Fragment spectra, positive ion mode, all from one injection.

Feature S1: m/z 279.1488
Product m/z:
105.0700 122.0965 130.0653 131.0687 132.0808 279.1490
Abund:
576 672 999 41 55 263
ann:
[C8H9+ (loss of C10H10N2O)] [C8H12N+ (loss of C10H7NO)] [C9H8N+ (loss of C9H11NO)] - [C9H10N+ (loss of C9H9NO)] [precursor]
-> The ion is C18H19N2O+. Likely class: Indoles and derivatives. Estimated probability 1.00. Retention 200 s.

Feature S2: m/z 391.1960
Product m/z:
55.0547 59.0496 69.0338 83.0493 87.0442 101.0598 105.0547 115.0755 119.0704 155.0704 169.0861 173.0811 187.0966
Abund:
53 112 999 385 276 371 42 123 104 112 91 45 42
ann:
[C4H7+] [C3H7O+] [C4H5O+] [C5H7O+] [C4H7O2+] [C5H9O2+] [C4H9O3+] [C6H11O2+] [C5H11O3+] [C8H11O3+] [C9H13O3+] [C8H13O4+] [C9H15O4+]
-> Ion C18H31O9+, likely [M+H]+ of C18H30O9; structure open. Likely class: Carboxylic acids and derivatives. Estimated probability 0.97. Retention 199 s.

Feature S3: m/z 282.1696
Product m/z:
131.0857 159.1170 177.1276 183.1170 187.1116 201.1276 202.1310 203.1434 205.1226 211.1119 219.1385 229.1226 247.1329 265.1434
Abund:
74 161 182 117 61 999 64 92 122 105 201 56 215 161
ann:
[C10H11+ (loss of C5H13NO4)] [C12H15+ (loss of C3H9NO4)] [C12H17O+ (loss of C3H7NO3)] [C14H15+ (loss of CH9NO4)] [C13H15O+ (loss of C2H9NO3)] [C14H17O+ (loss of CH7NO3)] - [C14H19O+ (loss of CH5NO3)] [C13H17O2+ (loss of C2H7NO2)] [C15H15O+ (loss of H9NO3)] [C14H19O2+ (loss of CH5NO2)] [C15H17O2+ (loss of 2 H2O + NH3)] [C15H19O3+ (loss of H2O + NH3)] [C15H21O4+ (loss of NH3)]
-> Ion C15H24NO4+, likely [M+NH4]+ of C15H20O4; structure open. Likely class: Prenol lipids. Estimated probability 0.90. Retention 139 s.

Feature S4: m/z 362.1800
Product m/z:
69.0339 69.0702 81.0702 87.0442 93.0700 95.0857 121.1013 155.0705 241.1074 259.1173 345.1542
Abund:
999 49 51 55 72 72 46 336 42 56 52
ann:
[C4H5O+] [C5H9+] [C6H9+] [C4H7O2+] [C7H9+] [C7H11+] [C9H13+] [C8H11O3+] [C12H17O5+ (loss of C4H11NO3)] [C12H19O6+ (loss of C4H9NO2)] [C16H25O8+ (loss of NH3)]
-> Ion C16H28NO8+, likely [M+NH4]+ of C16H24O8; structure open. Estimated probability 0.94. Retention 197 s.
Structure candidates for C16H24O8 [M+NH4]+, most likely first: CC1CC(=O)OC(C)CC(=O)OC(C)CC(=O)OC(C)CC(=O)O1 (0.48) | CC=CC(=O)OC(C)CC(=O)OC(C)CC(=O)OC(C)CC(=O)O (in silico) (0.03) | other (0.49)

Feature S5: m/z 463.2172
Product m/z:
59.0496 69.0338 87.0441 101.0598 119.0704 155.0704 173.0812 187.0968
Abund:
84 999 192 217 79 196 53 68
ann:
[C3H7O+] [C4H5O+] [C4H7O2+] [C5H9O2+] [C5H11O3+] [C8H11O3+] [C8H13O4+] [C9H15O4+]
-> The ion is C21H35O11+. Likely class: Carboxylic acids and derivatives. Estimated probability 0.99. Retention 203 s.

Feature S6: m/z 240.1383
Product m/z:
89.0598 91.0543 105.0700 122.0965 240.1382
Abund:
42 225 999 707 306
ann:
- [C7H7+ (loss of C9H11NO)] [C8H9+ (loss of C8H9NO)] [C8H12N+ (loss of C8H6O)] [precursor]
-> The ion is C16H18NO+. Likely class: Benzene and substituted derivatives. Estimated probability 1.00. Retention 203 s.

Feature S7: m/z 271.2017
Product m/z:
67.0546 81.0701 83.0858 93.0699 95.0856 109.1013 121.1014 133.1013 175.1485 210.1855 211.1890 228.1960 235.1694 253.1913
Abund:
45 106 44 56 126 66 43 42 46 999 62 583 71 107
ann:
[C5H7+] [C6H9+ (loss of C8H18N2O3)] [C6H11+ (loss of C8H16N2O3)] [C7H9+ (loss of C7H18N2O3)] [C7H11+ (loss of C7H16N2O3)] [C8H13+ (loss of C6H14N2O3)] [C9H13+ (loss of C5H14N2O3)] [C10H13+ (loss of C4H14N2O3)] [C13H19+ (loss of CH8N2O3)] [C13H24NO+ (loss of CH3NO2)] - [C13H26NO2+ (loss of HNCO)] - [C14H25N2O2+ (loss of H2O)]
-> Ion C14H27N2O3+, likely [M+H]+ of C14H26N2O3; structure open. Estimated probability 0.93. Retention 174 s.

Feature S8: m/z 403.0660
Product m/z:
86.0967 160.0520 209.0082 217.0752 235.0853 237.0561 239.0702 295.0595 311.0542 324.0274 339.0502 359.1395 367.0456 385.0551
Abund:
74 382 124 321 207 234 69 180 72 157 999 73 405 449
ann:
- [C10H8O2+•] [C9H5O6+ (loss of C10H10O4)] - - [C15H9O3+ (loss of C4H6O7)] [C15H11O3+ (loss of C4H4O7)] [C17H11O5+ (loss of C2H4O5)] [C17H11O6+ (loss of C2H4O4)] - [C18H11O7+ (loss of CH2O2 + H2O)] - [C19H11O8+ (loss of 2 H2O)] [C19H13O9+ (loss of H2O)]
-> Ion C19H15O10+, likely [M+H]+ of C19H14O10; structure open. Estimated probability 0.96. Retention 122 s.

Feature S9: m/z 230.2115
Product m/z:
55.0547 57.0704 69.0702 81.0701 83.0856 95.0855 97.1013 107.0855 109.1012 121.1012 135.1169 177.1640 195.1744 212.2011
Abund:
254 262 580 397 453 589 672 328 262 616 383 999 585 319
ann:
[C4H7+ (loss of C9H21NO2)] [C4H9+ (loss of C9H19NO2)] [C5H9+ (loss of C8H19NO2)] [C6H9+ (loss of C7H19NO2)] [C6H11+ (loss of C7H17NO2)] [C7H11+ (loss of C6H17NO2)] [C7H13+ (loss of C6H15NO2)] [C8H11+ (loss of C5H17NO2)] [C8H13+ (loss of C5H15NO2)] [C9H13+ (loss of C4H15NO2)] [C10H15+ (loss of C3H13NO2)] [C13H21+ (loss of 2 H2O + NH3)] [C13H23O+ (loss of H2O + NH3)] [C13H26NO+ (loss of H2O)]
-> The ion is C13H28NO2+. Likely class: Fatty Acyls. Estimated probability 0.99. Retention 186 s.

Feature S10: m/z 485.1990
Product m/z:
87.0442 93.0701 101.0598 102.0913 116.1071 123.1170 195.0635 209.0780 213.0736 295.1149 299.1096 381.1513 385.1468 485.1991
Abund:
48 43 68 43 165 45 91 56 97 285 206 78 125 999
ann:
[C4H7O2+] [C7H9+] [C5H9O2+] - - [C9H15+] [C8H12NaO4+] [C9H14NaO4+] [C8H14NaO5+] [C13H20NaO6+ (loss of C8H14O5)] [C12H20NaO7+ (loss of C9H14O4)] [C17H26NaO8+ (loss of C4H8O3)] [C16H26NaO9+ (loss of C5H8O2)] [precursor]
-> Ion C21H34NaO11+, likely [M+Na]+ of C21H34O11; structure open. Likely class: Carboxylic acids and derivatives. Estimated probability 0.91. Retention 198 s.
Structure candidates for C21H34O11 [M+Na]+, most likely first: COC(=O)CC(C)OC(=O)CC(C)OC(=O)CC(C)OC(=O)CC(C)OC(=O)CC(C)O (in silico) (0.23) | other (0.77)

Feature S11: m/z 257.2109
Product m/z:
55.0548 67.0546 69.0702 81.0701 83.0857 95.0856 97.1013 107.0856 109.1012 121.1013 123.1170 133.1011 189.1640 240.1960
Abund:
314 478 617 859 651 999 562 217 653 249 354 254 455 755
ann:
[C4H7+] [C5H7+ (loss of C10H22O3)] [C5H9+ (loss of C10H20O3)] [C6H9+ (loss of C9H20O3)] [C6H11+ (loss of C9H18O3)] [C7H11+ (loss of C8H18O3)] [C7H13+ (loss of C8H16O3)] [C8H11+ (loss of C7H18O3)] [C8H13+ (loss of C7H16O3)] [C9H13+ (loss of C6H16O3)] [C9H15+ (loss of C6H14O3)] [C10H13+ (loss of C5H16O3)] [C14H21+ (loss of CH8O3)] -
-> Ion C15H29O3+, likely [M+H]+ of C15H28O3; structure open. Estimated probability 0.94. Retention 194 s.
Structure candidates for C15H28O3 [M+H]+, most likely first: methyl 12-oxotetradecanoate, CCC(=O)CCCCCCCCCCC(=O)OC (0.15) | other (0.85)

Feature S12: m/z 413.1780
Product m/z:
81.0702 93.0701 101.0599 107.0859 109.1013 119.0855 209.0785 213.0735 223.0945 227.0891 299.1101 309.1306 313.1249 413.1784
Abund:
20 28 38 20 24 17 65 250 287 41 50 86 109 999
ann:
[C6H9+] [C7H9+] [C5H9O2+] [C8H11+] [C8H13+] [C9H11+] [C9H14NaO4+] [C8H14NaO5+] [C10H16NaO4+ (loss of C8H14O5)] [C9H16NaO5+ (loss of C9H14O4)] [C12H20NaO7+ (loss of C6H10O2)] [C14H22NaO6+ (loss of C4H8O3)] [C13H22NaO7+ (loss of C5H8O2)] [precursor]
-> Ion C18H30NaO9+, likely [M+Na]+ of C18H30O9; structure open. Estimated probability 0.94. Retention 196 s.
Structure candidates for C18H30O9 [M+Na]+, most likely first: CCOC(=O)CC(C)OC(=O)CC(C)OC(=O)CC(C)OC(=O)CC(C)O (in silico) (0.19) | other (0.81)

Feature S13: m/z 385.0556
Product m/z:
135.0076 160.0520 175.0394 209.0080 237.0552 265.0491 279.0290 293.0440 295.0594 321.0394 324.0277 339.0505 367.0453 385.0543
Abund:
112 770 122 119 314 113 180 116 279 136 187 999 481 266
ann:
- [C10H8O2+•] [C10H7O3+] [C9H5O6+ (loss of C10H8O3)] [C15H9O3+ (loss of C4H4O6)] [C16H9O4+ (loss of C3H4O5)] - [C17H9O5+ (loss of C2H4O4)] [C17H11O5+ (loss of C2H2O4)] - - [C18H11O7+ (loss of CH2O2)] [C19H11O8+ (loss of H2O)] [precursor]
-> Ion C19H13O9+, likely [M+H]+ of C19H12O9; structure open. Estimated probability 0.92. Retention 122 s.

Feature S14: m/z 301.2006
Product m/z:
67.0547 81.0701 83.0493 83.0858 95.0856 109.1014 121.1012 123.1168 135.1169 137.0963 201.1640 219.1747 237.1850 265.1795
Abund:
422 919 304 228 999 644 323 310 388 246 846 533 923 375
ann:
[C5H7+] [C6H9+] [C5H7O+] [C6H11+] [C7H11+] [C8H13+ (loss of C8H16O5)] [C9H13+ (loss of C7H16O5)] [C9H15+ (loss of C7H14O5)] [C10H15+ (loss of C6H14O5)] [C9H13O+ (loss of C7H16O4)] [C15H21+ (loss of CH8O5)] [C15H23O+ (loss of CH6O4)] [C15H25O2+ (loss of CH2O2 + H2O)] [C16H25O3+ (loss of 2 H2O)]
-> Ion C16H29O5+, likely [M+H]+ of C16H28O5; structure open. Estimated probability 0.96. Retention 193 s.
Structure candidates for C16H28O5 [M+H]+, most likely first: O=C(O)CCCCCCCC(=O)CCCCCCC(=O)O (in silico) (0.11) | other (0.89)

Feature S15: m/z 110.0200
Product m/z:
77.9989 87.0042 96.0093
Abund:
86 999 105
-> Unassigned. Retention 186 s.

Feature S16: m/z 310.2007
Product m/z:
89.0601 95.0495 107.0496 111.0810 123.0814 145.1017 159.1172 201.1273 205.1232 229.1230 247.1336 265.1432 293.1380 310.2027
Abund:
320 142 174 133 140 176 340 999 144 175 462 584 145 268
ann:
- [C6H7O+] [C7H7O+] [C7H11O+ (loss of C10H17NO3)] [C8H11O+ (loss of C9H17NO3)] [C11H13+ (loss of C6H15NO4)] [C12H15+ (loss of C5H13NO4)] [C14H17O+ (loss of C3H11NO3)] [C13H17O2+ (loss of C4H11NO2)] [C15H17O2+ (loss of C2H11NO2)] [C15H19O3+ (loss of C2H9NO)] [C15H21O4+ (loss of C2H7N)] - [precursor]
-> Ion C17H28NO4+, likely [M+NH4]+ of C17H24O4; structure open. Estimated probability 0.97. Retention 139 s.

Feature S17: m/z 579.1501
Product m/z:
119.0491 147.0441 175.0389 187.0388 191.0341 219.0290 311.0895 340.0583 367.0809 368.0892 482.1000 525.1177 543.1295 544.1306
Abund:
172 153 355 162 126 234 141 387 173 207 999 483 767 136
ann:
[C8H7O+] [C9H7O2+] [C10H7O3+] [C11H7O3+] [C10H7O4+] [C11H7O5+] - [C18H12O7+•] [C20H15O7+] [C20H16O7+•] [C28H18O8+•] [C30H21O9+ (loss of 3 H2O)] [C30H23O10+ (loss of 2 H2O)] -
-> Ion C30H27O12+, likely [M+H]+ of C30H26O12; structure open. Estimated probability 0.98. Retention 175 s.
Structure candidates for C30H26O12 [M+H]+, most likely first: COc1cc(O)c(C(=O)O)c(-c2c(C)cc(O)c(O)c2-c2c(O)c(O)cc(C)c2-c2cc(OC)cc(O)c2C(=O)O)c1 (0.15) | COc1cc(C=CC(=O)O)cc(C(=Cc2cc(OC)c(O)c(-c3cc(C=CC(=O)O)cc(OC)c3O)c2)C(=O)O)c1O (0.13) | other (0.72)

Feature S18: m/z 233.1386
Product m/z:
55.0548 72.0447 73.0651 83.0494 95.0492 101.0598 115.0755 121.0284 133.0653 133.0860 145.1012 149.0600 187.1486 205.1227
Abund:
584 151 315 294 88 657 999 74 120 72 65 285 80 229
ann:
[C4H7+ (loss of C7H14O5)] - [C4H9O+ (loss of C7H12O4)] [C5H7O+ (loss of C6H14O4)] [C6H7O+ (loss of C5H14O4)] [C5H9O2+ (loss of C6H12O3)] [C6H11O2+ (loss of C5H10O3)] [C7H5O2+ (loss of C4H16O3)] [C9H9O+ (loss of C2H12O4)] [C6H13O3+ (loss of C5H8O2)] - [C9H9O2+ (loss of C2H12O3)] - -
-> Ion C11H21O5+, likely [M+H]+ of C11H20O5; structure open. Estimated probability 0.94. Retention 194 s.

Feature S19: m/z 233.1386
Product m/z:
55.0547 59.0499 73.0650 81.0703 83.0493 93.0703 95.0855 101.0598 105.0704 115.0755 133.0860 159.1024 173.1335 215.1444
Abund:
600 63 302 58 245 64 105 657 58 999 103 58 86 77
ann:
[C4H7+ (loss of C7H14O5)] [C3H7O+ (loss of C8H14O4)] [C4H9O+ (loss of C7H12O4)] [C6H9+ (loss of C5H12O5)] [C5H7O+ (loss of C6H14O4)] [C7H9+ (loss of C4H12O5)] [C7H11+ (loss of C4H10O5)] [C5H9O2+ (loss of C6H12O3)] [C8H9+ (loss of C3H12O5)] [C6H11O2+ (loss of C5H10O3)] [C6H13O3+ (loss of C5H8O2)] [C8H15O3+ (loss of C3H6O2)] - -
-> Ion C11H21O5+, likely [M+H]+ of C11H20O5; structure open. Estimated probability 0.96. Retention 168 s.

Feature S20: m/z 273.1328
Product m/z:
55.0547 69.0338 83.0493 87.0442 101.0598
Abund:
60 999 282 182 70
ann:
[C4H7+] [C4H5O+] [C5H7O+ (loss of C8H14O5)] [C4H7O2+ (loss of C9H14O4)] [C5H9O2+ (loss of C8H12O4)]
-> Ion C13H21O6+, likely [M+H]+ of C13H20O6; structure open. Estimated probability 0.76. Retention 176 s.
Structure candidates for C13H20O6 [M+H]+, most likely first: CC1CCC(=O)OC(C)CC(=O)OC(C)CC(=O)O1 (in silico) (0.15) | CC1CC(=O)OC(CCCC2OC(=O)CC(C)O2)O1 (0.11) | CCC1CC(=O)OC(C)CC(=O)OC(C)CC(=O)O1 (0.05) | C=C(C)C(=O)OCC(CO)(CO)COC(=O)C(=C)C (0.04) | other (0.65)

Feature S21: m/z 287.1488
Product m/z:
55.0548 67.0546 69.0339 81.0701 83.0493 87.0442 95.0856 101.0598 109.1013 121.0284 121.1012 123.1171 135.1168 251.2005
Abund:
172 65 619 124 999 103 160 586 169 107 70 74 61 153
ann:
[C4H7+] [C5H7+] [C4H5O+] [C6H9+] [C5H7O+] [C4H7O2+] [C7H11+ (loss of C7H12O6)] [C5H9O2+ (loss of C9H14O4)] [C8H13+ (loss of C6H10O6)] [C7H5O2+ (loss of C7H18O4)] [C9H13+ (loss of C5H10O6)] [C9H15+ (loss of C5H8O6)] [C10H15+ (loss of C4H8O6)] -
-> The ion is C14H23O6+. Estimated probability 0.99. Retention 194 s.

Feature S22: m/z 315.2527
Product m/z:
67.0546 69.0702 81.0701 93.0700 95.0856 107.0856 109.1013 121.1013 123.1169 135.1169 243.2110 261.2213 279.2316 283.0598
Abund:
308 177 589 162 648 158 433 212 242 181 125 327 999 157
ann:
[C5H7+] [C5H9+] [C6H9+] [C7H9+] [C7H11+] [C8H11+] [C8H13+] [C9H13+ (loss of C9H22O4)] [C9H15+ (loss of C9H20O4)] [C10H15+ (loss of C8H20O4)] [C18H27+ (loss of H8O4)] [C18H29O+ (loss of 3 H2O)] [C18H31O2+ (loss of 2 H2O)] -
-> Ion C18H35O4+, likely [M+H]+ of C18H34O4; structure open. Estimated probability 0.81. Retention 182 s.
Structure candidates for C18H34O4 [M+H]+, most likely first: 18-hydroxy-(9,10)-epoxy-octadecanoate, O=C(O)CCCCCCCC1OC1CCCCCCCCO (0.10) | other (0.90)

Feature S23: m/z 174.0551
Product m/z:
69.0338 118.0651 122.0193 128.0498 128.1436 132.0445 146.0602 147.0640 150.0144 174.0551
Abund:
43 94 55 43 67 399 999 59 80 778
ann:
[C4H5O+ (loss of C6H3NO)] [C8H8N+ (loss of C2O2)] - [C9H6N+ (loss of CH2O2)] - [C8H6NO+ (loss of C2H2O)] [C9H8NO+ (loss of CO)] - - [precursor]
-> The ion is C10H8NO2+. Estimated probability 1.00. Retention 130 s.

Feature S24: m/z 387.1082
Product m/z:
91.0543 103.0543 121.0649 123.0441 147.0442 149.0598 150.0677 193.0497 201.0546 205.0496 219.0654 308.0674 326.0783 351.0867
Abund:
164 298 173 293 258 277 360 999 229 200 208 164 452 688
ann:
[C7H7+] [C8H7+] [C8H9O+] [C7H7O2+] [C9H7O2+] [C9H9O2+] [C9H10O2+•] [C10H9O4+ (loss of C10H10O4)] [C12H9O3+ (loss of C8H10O5)] [C11H9O4+ (loss of C9H10O4)] [C12H11O4+ (loss of C8H8O4)] [C18H12O5+•] [C18H14O6+•] [C20H15O6+ (loss of 2 H2O)]
-> Ion C20H19O8+, likely [M+H]+ of C20H18O8; structure open. Estimated probability 0.96. Retention 161 s.
Structure candidates for C20H18O8 [M+H]+, most likely first: DCA-CC, COc1cc(C2Oc3c(OC)cc(C=CC(=O)O)cc3C2C(=O)O)ccc1O (0.09) | COc1cc(C=CC(=O)O)ccc1Oc1cc(C=CC(=O)O)cc(OC)c1O (0.04) | other (0.87)

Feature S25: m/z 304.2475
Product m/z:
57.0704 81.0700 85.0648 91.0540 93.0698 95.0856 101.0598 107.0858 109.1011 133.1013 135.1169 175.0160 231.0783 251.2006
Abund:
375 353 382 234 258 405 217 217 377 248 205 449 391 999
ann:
[C4H9+] [C6H9+] [C5H9O+] [C7H7+] [C7H9+] [C7H11+] [C5H9O2+] [C8H11+ (loss of C8H23NO4)] [C8H13+ (loss of C8H21NO4)] [C10H13+ (loss of C6H21NO4)] [C10H15+ (loss of C6H19NO4)] - - [C16H27O2+ (loss of 2 H2O + NH3)]
-> Ion C16H34NO4+, likely [M+NH4]+ of C16H30O4; structure open. Estimated probability 0.93. Retention 190 s.

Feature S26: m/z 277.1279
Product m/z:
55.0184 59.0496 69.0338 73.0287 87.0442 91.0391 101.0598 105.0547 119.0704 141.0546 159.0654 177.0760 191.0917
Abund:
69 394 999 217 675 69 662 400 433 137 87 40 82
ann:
[C3H3O+] [C3H7O+] [C4H5O+] [C3H5O2+] [C4H7O2+ (loss of C8H14O5)] [C3H7O3+ (loss of C9H14O4)] [C5H9O2+ (loss of C7H12O5)] [C4H9O3+ (loss of C8H12O4)] [C5H11O3+ (loss of C7H10O4)] [C7H9O3+ (loss of C5H12O4)] [C7H11O4+ (loss of C5H10O3)] [C7H13O5+ (loss of C5H8O2)] [C8H15O5+ (loss of C4H6O2)]
-> Ion C12H21O7+, likely [M+H]+ of C12H20O7; structure open. Estimated probability 0.99. Retention 144 s.
Structure candidates for C12H20O7 [M+H]+, most likely first: 3R-[3R-(3R-Hydroxybutyryloxy)-butyryloxy)buteric acid, CC(O)CC(=O)OC(C)CC(=O)OC(C)CC(=O)O (0.12) | COC(=O)CC(C)OC(=O)CC(C)OC(=O)CCO (in silico) (0.03) | other (0.85)

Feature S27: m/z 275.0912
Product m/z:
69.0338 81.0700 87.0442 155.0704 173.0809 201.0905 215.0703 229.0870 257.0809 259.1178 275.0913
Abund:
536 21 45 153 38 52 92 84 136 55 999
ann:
[C4H5O+] [C6H9+ (loss of C9H6O5)] [C4H7O2+ (loss of C11H8O3)] [C8H11O3+ (loss of C7H4O2)] - [C13H13O2+ (loss of C2H2O3)] [C13H11O3+ (loss of C2H4O2)] [C14H13O3+ (loss of CH2O2)] [C15H13O4+ (loss of H2O)] - [precursor]
-> The ion is C15H15O5+. Estimated probability 0.99. Retention 171 s.

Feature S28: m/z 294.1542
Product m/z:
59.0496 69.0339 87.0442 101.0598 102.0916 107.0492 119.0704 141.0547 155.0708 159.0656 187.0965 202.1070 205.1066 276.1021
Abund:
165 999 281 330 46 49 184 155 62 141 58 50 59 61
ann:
[C3H7O+] [C4H5O+] [C4H7O2+] [C5H9O2+ (loss of C7H15NO5)] - [C7H7O+ (loss of C5H17NO6)] [C5H11O3+ (loss of C7H13NO4)] [C7H9O3+ (loss of C5H15NO4)] [C8H11O3+ (loss of C4H13NO4)] [C7H11O4+ (loss of C5H13NO3)] [C9H15O4+ (loss of C3H9NO3)] [C9H16NO4+ (loss of C3H8O3)] [C9H17O5+ (loss of C3H7NO2)] -
-> Ion C12H24NO7+, likely [M+NH4]+ of C12H20O7; structure open. Estimated probability 0.97. Retention 147 s.

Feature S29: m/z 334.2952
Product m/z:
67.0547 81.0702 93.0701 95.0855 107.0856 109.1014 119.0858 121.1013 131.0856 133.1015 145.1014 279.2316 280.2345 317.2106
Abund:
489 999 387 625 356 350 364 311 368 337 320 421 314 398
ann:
[C5H7+] [C6H9+] [C7H9+] [C7H11+] [C8H11+] [C8H13+] [C9H11+] [C9H13+] [C10H11+] [C10H13+] [C11H13+ (loss of C7H27NO4)] - - -
-> The ion is C18H40NO4+. This ion alone may not settle the call. Estimated probability 0.94. Retention 191 s.

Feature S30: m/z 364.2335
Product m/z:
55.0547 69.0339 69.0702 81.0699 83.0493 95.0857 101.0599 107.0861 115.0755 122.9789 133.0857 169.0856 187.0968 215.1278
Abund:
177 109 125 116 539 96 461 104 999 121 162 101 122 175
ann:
[C4H7+] [C4H5O+] [C5H9+] [C6H9+] [C5H7O+] [C7H11+] [C5H9O2+] [C8H11+] [C6H11O2+] - [C6H13O3+] [C9H13O3+ (loss of C8H21NO4)] [C9H15O4+ (loss of C8H19NO3)] [C11H19O4+ (loss of C6H15NO3)]
-> Ion C17H34NO7+, likely [M+NH4]+ of C17H30O7; structure open. Estimated probability 0.96. Retention 192 s.

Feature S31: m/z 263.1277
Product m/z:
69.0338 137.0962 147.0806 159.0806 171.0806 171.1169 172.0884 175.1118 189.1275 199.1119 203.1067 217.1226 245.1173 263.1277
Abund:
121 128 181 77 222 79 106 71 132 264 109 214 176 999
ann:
[C4H5O+ (loss of C11H14O3)] [C9H13O+ (loss of C6H6O3)] [C10H11O+ (loss of C5H8O3)] [C11H11O+ (loss of C4H8O3)] [C12H11O+ (loss of C3H8O3)] [C13H15+ (loss of C2H4O4)] [C12H12O+•] [C12H15O+ (loss of C3H4O3)] [C13H17O+ (loss of C2H2O3)] [C14H15O+ (loss of CH2O2 + H2O)] [C13H15O2+ (loss of C2H4O2)] [C14H17O2+ (loss of CH2O2)] [C15H17O3+ (loss of H2O)] [precursor]
-> The ion is C15H19O4+. Likely class: Lactones. Estimated probability 1.00. Retention 141 s.

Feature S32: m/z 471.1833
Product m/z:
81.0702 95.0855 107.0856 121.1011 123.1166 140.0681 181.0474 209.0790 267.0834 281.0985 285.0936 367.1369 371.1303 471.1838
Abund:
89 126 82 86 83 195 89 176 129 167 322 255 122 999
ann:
[C6H9+] [C7H11+] [C8H11+] [C9H13+] [C9H15+] - [C7H10NaO4+] [C9H14NaO4+] [C11H16NaO6+] [C12H18NaO6+ (loss of C8H14O5)] [C11H18NaO7+ (loss of C9H14O4)] [C16H24NaO8+ (loss of C4H8O3)] [C15H24NaO9+ (loss of C5H8O2)] [precursor]
-> Ion C20H32NaO11+, likely [M+Na]+ of C20H32O11; structure open. Likely class: Carboxylic acids and derivatives. This ion alone may not settle the call. Estimated probability 0.92. Retention 195 s.

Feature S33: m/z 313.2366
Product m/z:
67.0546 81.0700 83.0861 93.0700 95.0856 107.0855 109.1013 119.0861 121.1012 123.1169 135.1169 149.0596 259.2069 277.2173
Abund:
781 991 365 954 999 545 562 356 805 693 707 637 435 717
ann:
[C5H7+] [C6H9+] [C6H11+] [C7H9+] [C7H11+] [C8H11+] [C8H13+] [C9H11+ (loss of C9H22O4)] [C9H13+ (loss of C9H20O4)] [C9H15+ (loss of C9H18O4)] [C10H15+ (loss of C8H18O4)] [C9H9O2+ (loss of C9H24O2)] [C18H27O+ (loss of 3 H2O)] [C18H29O2+ (loss of 2 H2O)]
-> The ion is C18H33O4+. Estimated probability 1.00. Retention 177 s.

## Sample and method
Source given for the study: environmental samples
MS platform: Q Exactive
Preparation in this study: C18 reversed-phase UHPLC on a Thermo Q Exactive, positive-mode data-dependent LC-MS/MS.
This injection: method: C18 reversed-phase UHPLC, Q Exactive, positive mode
Project: EMP 500 Metabolomics
